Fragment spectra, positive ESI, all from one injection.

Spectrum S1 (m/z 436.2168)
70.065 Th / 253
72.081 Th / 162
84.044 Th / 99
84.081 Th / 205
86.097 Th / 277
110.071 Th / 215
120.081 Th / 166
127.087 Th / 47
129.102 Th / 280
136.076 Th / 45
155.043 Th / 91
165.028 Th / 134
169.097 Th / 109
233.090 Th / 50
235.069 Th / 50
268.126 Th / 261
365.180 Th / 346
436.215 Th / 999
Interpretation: Likely formula C18H31N5O6 ([M+Na]+, ion C18H31N5NaO6+). Likely class: Polypeptides. tR 0.6 min.
Peak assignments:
  70.065 C4H8N+
  72.081 C4H10N+
  84.044 C4H6NO+
  84.081 C5H10N+
  86.097 C5H12N+
  110.071 C5H8N3+
  120.081 C8H10N+
  127.087 C6H11N2O+
  129.102 C6H13N2O+
  136.076 C8H10NO+
  155.043 C4H8N2NaO3+
  165.028 C5H6N2NaO3+
  169.097 C8H13N2O2+
  233.090 C10H14N2NaO3+
  235.069 C9H12N2NaO4+
  365.180 C15H26N4NaO5+ (C3H5NO lost)
  436.215 C18H31N5NaO6+ (precursor)
Chance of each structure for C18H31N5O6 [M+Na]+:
  CC(C)CC(N)C(=O)NC(CC(N)=O)C(=O)N1CCCC1C(=O)NC(C)C(=O)O (in silico) (0.15)
  CCC(C)C(N)C(=O)NC(CC(N)=O)C(=O)N1CCCC1C(=O)NC(C)C(=O)O (in silico) (0.06)
  none of these (0.79)

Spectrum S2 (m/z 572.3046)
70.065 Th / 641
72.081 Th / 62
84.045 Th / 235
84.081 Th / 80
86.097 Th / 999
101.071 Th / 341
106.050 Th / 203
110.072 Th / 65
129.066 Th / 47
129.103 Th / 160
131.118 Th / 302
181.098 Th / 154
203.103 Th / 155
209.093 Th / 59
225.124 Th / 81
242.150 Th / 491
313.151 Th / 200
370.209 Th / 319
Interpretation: Likely formula C24H41N7O9 ([M+H]+, ion C24H42N7O9+). Likely class: Polypeptides. tR 0.5 min.
Peak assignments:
  70.065 C4H8N+
  72.081 C4H10N+
  84.045 C4H6NO+
  84.081 C5H10N+
  86.097 C5H12N+
  101.071 C4H9N2O+
  106.050 C3H8NO3+
  110.072 C5H8N3+
  129.066 C5H9N2O2+
  129.103 C6H13N2O+
  131.118 C6H15N2O+
  181.098 C9H13N2O2+
  203.103 C8H15N2O4+
  209.093 C10H13N2O3+
  225.124 C11H17N2O3+
  242.150 C11H20N3O3+
Chance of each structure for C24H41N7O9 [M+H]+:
  CC(C)CC(N)C(=O)NC(CCC(N)=O)C(=O)NC(CCC(N)=O)C(=O)N1CCCC1C(=O)NC(CO)C(=O)O (in silico) (0.19)
  none of these (0.81)

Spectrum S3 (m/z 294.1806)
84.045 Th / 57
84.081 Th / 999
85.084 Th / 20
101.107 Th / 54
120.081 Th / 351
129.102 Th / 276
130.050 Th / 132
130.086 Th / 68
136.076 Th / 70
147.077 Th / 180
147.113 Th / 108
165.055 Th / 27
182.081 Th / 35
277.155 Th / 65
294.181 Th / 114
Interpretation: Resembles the [M+H]+ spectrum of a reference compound (NCCCCC(NC(=O)Cc1ccccc1)C(=O)O, m/z 265.1547); the precursor differs by +CH3N. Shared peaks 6, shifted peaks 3. Formula C15H23N3O3, [M+H]+. The scaffold is a hypothesis. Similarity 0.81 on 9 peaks. tR 0.4 min.
Peak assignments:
  84.081 C5H10N+
  101.107 C5H13N2+
  120.081 C8H10N+
  129.102 C6H13N2O+
  130.086 C6H12NO2+
  136.076 C8H10NO+
  147.113 C6H15N2O2+
  277.155 C15H21N2O3+ (NH3 lost)
  294.181 C15H24N3O3+ (precursor)

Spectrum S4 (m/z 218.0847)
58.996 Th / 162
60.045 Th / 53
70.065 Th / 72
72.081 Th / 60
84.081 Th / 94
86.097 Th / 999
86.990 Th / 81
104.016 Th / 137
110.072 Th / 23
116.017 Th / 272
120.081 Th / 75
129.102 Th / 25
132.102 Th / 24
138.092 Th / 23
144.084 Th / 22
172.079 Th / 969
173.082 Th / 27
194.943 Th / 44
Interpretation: Tentative composition C9H16NO3S+. Likely class: Carboxylic acids and derivatives. tR 0.7 min.
Peak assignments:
  58.996 C2H3S+
  60.045 C2H6NO+
  70.065 C4H8N+
  72.081 C4H10N+
  84.081 C5H10N+
  86.097 C5H12N+
  86.990 C3H3OS+
  104.016 C3H6NOS+
  116.017 C4H6NOS+
  120.081 C8H10N+ (CH6O3S lost)
  172.079 C8H14NOS+ (CH2O2 lost)

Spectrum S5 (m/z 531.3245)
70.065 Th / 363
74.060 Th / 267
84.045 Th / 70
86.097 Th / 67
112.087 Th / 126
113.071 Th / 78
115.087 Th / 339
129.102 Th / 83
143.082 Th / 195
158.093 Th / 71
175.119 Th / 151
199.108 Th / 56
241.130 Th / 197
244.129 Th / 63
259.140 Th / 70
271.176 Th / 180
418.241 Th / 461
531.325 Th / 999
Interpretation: Likely formula C22H42N8O7 ([M+H]+, ion C22H43N8O7+). tR 0.6 min.
Peak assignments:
  70.065 C4H8N+
  74.060 C3H8NO+
  84.045 C4H6NO+
  86.097 C5H12N+
  112.087 C5H10N3+
  113.071 C5H9N2O+
  115.087 C5H11N2O+
  129.102 C6H13N2O+
  143.082 C6H11N2O2+
  158.093 C6H12N3O2+
  175.119 C6H15N4O2+
  199.108 C9H15N2O3+
  241.130 C10H17N4O3+
  244.129 C10H18N3O4+
  259.140 C10H19N4O4+
  271.176 C12H23N4O3+
  418.241 C16H32N7O6+
  531.325 C22H43N8O7+ (precursor)
Chance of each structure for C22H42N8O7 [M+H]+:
  CC(C)CC(NC(=O)C(CCCNC(=N)N)NC(=O)C(NC(=O)C(C)NC(=O)C(C)N)C(C)O)C(=O)O (in silico) (0.08)
  CCC(C)C(NC(=O)C(CCCNC(=N)N)NC(=O)C(NC(=O)C(C)NC(=O)C(C)N)C(C)O)C(=O)O (in silico) (0.04)
  none of these (0.88)

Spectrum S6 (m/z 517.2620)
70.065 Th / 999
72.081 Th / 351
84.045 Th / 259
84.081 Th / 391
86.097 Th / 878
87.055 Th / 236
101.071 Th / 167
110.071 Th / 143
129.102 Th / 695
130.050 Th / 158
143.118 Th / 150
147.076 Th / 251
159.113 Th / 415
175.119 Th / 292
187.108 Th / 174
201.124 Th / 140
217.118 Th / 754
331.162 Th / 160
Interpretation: Likely formula C21H36N6O9 ([M+H]+, ion C21H37N6O9+). Likely class: Polypeptides. tR 0.5 min.
Peak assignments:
  70.065 C4H8N+
  72.081 C4H10N+
  84.045 C4H6NO+
  84.081 C5H10N+
  86.097 C5H12N+
  87.055 C3H7N2O+
  101.071 C4H9N2O+
  110.071 C5H8N3+
  129.102 C6H13N2O+
  130.050 C5H8NO3+
  143.118 C7H15N2O+
  147.076 C5H11N2O3+
  159.113 C7H15N2O2+
  175.119 C6H15N4O2+
  187.108 C8H15N2O3+
  201.124 C9H17N2O3+
  217.118 C9H17N2O4+
  331.162 C13H23N4O6+
Chance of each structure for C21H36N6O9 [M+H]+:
  CC(C)C(NC(=O)C(N)CO)C(=O)NC(CC(N)=O)C(=O)N1CCCC1C(=O)NC(C(=O)O)C(C)O (in silico) (0.14)
  none of these (0.86)

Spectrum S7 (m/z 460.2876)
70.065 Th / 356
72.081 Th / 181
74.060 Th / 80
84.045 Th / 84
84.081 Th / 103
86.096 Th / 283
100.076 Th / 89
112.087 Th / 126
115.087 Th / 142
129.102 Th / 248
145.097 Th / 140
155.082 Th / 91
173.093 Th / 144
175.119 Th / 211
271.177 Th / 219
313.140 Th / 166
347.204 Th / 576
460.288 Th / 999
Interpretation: Likely formula C19H37N7O6 ([M+H]+, ion C19H38N7O6+). tR 0.6 min.
Peak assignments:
  70.065 C4H8N+
  72.081 C4H10N+
  74.060 C3H8NO+
  84.045 C4H6NO+
  84.081 C5H10N+
  86.096 C5H12N+
  100.076 C5H10NO+
  112.087 C5H10N3+
  115.087 C5H11N2O+
  129.102 C6H13N2O+
  145.097 C6H13N2O2+
  155.082 C7H11N2O2+
  173.093 C7H13N2O3+
  175.119 C6H15N4O2+
  271.177 C12H23N4O3+
  313.140 C14H21N2O6+
  347.204 C13H27N6O5+
  460.288 C19H38N7O6+ (precursor)
Chance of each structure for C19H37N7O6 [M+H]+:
  CCC(C)C(NC(=O)C(CCCNC(=N)N)NC(=O)C(NC(=O)C(C)N)C(C)O)C(=O)O (in silico) (0.08)
  CC(C)CC(NC(=O)C(CCCNC(=N)N)NC(=O)C(NC(=O)C(C)N)C(C)O)C(=O)O (in silico) (0.07)
  none of these (0.85)

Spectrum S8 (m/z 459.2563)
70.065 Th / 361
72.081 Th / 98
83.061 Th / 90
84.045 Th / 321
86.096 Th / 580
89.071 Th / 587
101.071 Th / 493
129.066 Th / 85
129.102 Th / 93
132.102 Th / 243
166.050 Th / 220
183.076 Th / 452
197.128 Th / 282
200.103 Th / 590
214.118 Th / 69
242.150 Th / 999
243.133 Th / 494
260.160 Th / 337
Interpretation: Likely formula C19H34N6O7 ([M+H]+, ion C19H35N6O7+). Likely class: Polypeptides. tR 0.7 min.
Peak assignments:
  70.065 C4H8N+
  72.081 C4H10N+
  83.061 C4H7N2+
  84.045 C4H6NO+
  86.096 C5H12N+
  89.071 C3H9N2O+
  101.071 C4H9N2O+
  129.066 C5H9N2O2+
  129.102 C6H13N2O+
  132.102 C6H14NO2+
  166.050 C8H8NO3+
  183.076 C8H11N2O3+
  197.128 C10H17N2O2+
  200.103 C8H14N3O3+
  214.118 C9H16N3O3+
  242.150 C11H20N3O3+
Chance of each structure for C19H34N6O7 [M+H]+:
  CC(C)CC(NC(=O)C(CCC(N)=O)NC(=O)C(CCC(N)=O)NC(=O)C(C)N)C(=O)O (in silico) (0.15)
  CCC(C)C(NC(=O)C(CCC(N)=O)NC(=O)C(CCC(N)=O)NC(=O)C(C)N)C(=O)O (in silico) (0.05)
  none of these (0.80)

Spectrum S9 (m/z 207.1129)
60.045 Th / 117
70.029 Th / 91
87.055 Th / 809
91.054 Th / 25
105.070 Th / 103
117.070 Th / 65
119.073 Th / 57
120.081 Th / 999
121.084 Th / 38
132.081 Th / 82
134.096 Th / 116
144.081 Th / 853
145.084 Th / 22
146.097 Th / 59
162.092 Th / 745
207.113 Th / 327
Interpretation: Composition C11H15N2O2+; not identified further. tR 0.7 min.
Peak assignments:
  60.045 C2H6NO+
  70.029 C3H4NO+
  87.055 C3H7N2O+
  105.070 C8H9+
  117.070 C9H9+ (C2H6N2O2 lost)
  120.081 C8H10N+ (C3H5NO2 lost)
  132.081 C9H10N+ (C2H5NO2 lost)
  134.096 C9H12N+ (C2H3NO2 lost)
  144.081 C10H10N+ (CH5NO2 lost)
  146.097 C10H12N+ (CH3NO2 lost)
  162.092 C10H12NO+ (CH3NO lost)
  207.113 C11H15N2O2+ (precursor)

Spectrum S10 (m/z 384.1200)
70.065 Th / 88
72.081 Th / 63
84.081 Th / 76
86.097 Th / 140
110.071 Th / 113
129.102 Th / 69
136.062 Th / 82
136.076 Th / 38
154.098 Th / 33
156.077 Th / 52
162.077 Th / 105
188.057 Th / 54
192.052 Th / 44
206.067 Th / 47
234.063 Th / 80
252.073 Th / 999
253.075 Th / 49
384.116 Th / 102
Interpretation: Likely formula C14H23N3O6S ([M+Na]+, ion C14H23N3NaO6S+). Another ion of the same compound would help confirm this. tR 0.6 min.
Peak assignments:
  70.065 C4H8N+
  72.081 C4H10N+
  84.081 C5H10N+
  86.097 C5H12N+
  110.071 C5H8N3+
  129.102 C6H13N2O+
  156.077 C6H10N3O2+
  252.073 C9H13N2NaO5+•
  384.116 C14H23N3NaO6S+ (precursor)

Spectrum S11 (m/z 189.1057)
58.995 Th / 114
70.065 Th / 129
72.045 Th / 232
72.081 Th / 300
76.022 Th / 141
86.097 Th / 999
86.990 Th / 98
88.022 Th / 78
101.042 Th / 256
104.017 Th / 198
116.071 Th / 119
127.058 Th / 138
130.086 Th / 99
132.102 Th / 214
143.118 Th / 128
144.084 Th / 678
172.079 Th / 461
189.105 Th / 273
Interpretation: Likely formula C8H16N2OS ([M+H]+, ion C8H17N2OS+). tR 0.7 min.
Peak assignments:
  58.995 C2H3S+
  70.065 C4H8N+
  72.045 C3H6NO+
  72.081 C4H10N+
  76.022 C2H6NS+
  86.097 C5H12N+
  86.990 C3H3OS+
  88.022 C3H6NS+
  101.042 C5H9S+ (C3H8N2O lost)
  104.017 C3H6NOS+ (C5H11N lost)
  127.058 C7H11S+ (CH6N2O lost)
  143.118 C7H15N2O+ (CH2S lost)
  144.084 C7H14NS+ (CH3NO lost)
  172.079 C8H14NOS+ (NH3 lost)
  189.105 C8H17N2OS+ (precursor)
Chance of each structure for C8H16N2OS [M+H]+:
  CC(C)CC1NC(C(N)=O)CS1 (in silico) (0.17)
  none of these (0.83)

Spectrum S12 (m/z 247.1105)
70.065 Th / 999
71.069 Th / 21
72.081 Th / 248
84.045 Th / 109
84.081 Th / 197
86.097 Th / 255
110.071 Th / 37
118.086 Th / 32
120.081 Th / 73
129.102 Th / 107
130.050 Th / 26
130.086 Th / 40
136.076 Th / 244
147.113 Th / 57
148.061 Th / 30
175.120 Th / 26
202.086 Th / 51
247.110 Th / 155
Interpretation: Composition C10H19N2O3S+; not identified further. Likely class: Carboxylic acids and derivatives. tR 0.5 min.
Peak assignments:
  70.065 C4H8N+
  72.081 C4H10N+
  84.045 C4H6NO+
  84.081 C5H10N+
  86.097 C5H12N+
  120.081 C8H10N+
  129.102 C6H13N2O+
  130.086 C6H12NO2+
  136.076 C8H10NO+
  147.113 C6H15N2O2+ (C4H4OS lost)
  247.110 C10H19N2O3S+ (precursor)

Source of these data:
Sample origin: Mus musculus
Mass spectrometer: Q Exactive
Extract: methanol-water (1:1)
Method: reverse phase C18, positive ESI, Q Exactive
Data set: ABX 3D Mouse Plates 1-16
Keywords: 3DMouse
